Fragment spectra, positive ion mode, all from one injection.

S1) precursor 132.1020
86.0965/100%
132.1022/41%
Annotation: Likely formula C6H13NO2 ([M+H]+, ion C6H14NO2+). Likely class: Carboxylic acids and derivatives. Observed at 0.3 min.
Ranked candidates for C6H13NO2 [M+H]+: 2-(propylamino)propanoic acid, CCCNC(C)C(=O)O: 0.10; Leucine, CC(C)CC(N)C(=O)O: 0.09; not listed: 0.81

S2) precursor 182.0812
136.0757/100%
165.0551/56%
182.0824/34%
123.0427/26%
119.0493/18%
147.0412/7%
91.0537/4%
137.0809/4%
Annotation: Tyrosine, C9H11NO3, [M+H]+, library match (level 2). SMILES NC(Cc1ccc(O)cc1)C(=O)O. Observed at 0.4 min.

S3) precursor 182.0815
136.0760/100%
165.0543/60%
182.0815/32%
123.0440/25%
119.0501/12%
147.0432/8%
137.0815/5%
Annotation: Fragment formulas: 165.0543 C9H9O3+, 136.0760 C8H10NO+. [M+H]+, C9H11NO3, NC(Cc1ccc(O)cc1)C(=O)O, Tyrosine [level 2]. Compound class: Organic acids and derivatives / Carboxylic acids and derivatives. Observed at 0.4 min.

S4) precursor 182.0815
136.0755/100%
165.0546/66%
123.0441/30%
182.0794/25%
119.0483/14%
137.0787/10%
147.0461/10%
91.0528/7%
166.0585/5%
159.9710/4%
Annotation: Level 2: Tyrosine | C9H11NO3 | [M+H]+ | c1cc(CC(N)C(=O)O)ccc1O. Observed at 0.4 min.

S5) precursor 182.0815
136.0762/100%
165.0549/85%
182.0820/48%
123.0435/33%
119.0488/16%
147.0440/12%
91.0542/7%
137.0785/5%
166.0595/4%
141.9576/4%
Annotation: Fragment formulas: 165.0549 C9H9O3+, 136.0762 C8H10NO+, 123.0435 C7H7O2+, 119.0488 C8H7O+. Ion formula C9H12NO3+; adduct and structure open. Likely class: Carboxylic acids and derivatives. Observed at 0.6 min.

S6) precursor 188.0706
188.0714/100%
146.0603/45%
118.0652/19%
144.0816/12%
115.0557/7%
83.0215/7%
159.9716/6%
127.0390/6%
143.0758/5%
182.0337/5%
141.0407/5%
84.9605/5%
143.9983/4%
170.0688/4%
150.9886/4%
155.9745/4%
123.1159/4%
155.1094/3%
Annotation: Assigned ions: 146.0603 C9H8NO+, 144.0816 C10H10N+, 118.0652 C8H8N+. Ion formula C11H10NO2+; adduct and structure open. Observed at 0.6 min.

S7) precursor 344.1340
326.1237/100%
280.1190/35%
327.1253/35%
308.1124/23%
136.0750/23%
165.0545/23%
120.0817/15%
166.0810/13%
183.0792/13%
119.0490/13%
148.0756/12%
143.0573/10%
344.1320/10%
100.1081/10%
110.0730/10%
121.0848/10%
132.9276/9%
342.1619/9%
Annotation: Ion formula C15H22NO8+; adduct and structure open. Observed at 0.7 min.

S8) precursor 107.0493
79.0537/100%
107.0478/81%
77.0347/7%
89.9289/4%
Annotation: Ion formula C7H7O+; adduct and structure open. Observed at 1.2 min.

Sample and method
Species: Homo sapiens
Instrument: maXis 4G
Preparation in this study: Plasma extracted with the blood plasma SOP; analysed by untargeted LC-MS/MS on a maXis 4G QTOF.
Material: blood plasma
Clinical group: healthy
Project: Nobel twin study blood plasma
